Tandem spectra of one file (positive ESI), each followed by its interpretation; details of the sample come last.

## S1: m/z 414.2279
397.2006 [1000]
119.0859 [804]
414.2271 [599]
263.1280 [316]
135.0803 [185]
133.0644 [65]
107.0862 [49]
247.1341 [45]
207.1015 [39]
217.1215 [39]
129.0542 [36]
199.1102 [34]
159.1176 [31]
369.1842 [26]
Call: Composition C24H32NO5+; not identified further. Retention time: 53 s.

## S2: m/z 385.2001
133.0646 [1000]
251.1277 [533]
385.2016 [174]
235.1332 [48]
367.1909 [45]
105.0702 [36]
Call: Composition C23H29O5+; not identified further. Retention time: 59 s.

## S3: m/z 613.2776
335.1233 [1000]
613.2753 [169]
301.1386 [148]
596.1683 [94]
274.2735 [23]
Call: Unknown. Retention time: 65 s.

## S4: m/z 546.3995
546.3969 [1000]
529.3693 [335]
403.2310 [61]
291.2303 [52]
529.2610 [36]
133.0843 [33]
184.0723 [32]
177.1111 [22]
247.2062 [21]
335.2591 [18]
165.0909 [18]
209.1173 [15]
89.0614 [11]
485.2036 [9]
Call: C29H56NO8+; most likely C29H52O8 as [M+NH4]+. No structure assigned. Retention time: 85 s.
Structure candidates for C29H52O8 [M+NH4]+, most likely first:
  CCCCCCC(C)(C)c1ccc(OCCOCCOCCOCCOCCOCCOCCO)cc1 0.31
  CCCCCCCCCc1ccc(OCCOCCOCCOCCOCCOCCOCCO)cc1 0.15
  CCC(C)CCC(CC)c1ccc(OCCOCCOCCOCCOCCOCCOCCO)cc1 0.05
  CC(C)CCCCCCc1ccc(OCCOCCOCCOCCOCCOCCOCCO)cc1 0.04
  none of these 0.45

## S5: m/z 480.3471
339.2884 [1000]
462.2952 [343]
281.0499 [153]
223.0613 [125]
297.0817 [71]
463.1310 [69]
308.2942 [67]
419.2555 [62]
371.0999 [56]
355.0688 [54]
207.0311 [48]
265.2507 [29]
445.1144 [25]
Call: Composition C24H51NO6P+; not identified further. Class: Glycerophospholipids. Retention time: 119 s.

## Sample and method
Run type: pooled QC
Title: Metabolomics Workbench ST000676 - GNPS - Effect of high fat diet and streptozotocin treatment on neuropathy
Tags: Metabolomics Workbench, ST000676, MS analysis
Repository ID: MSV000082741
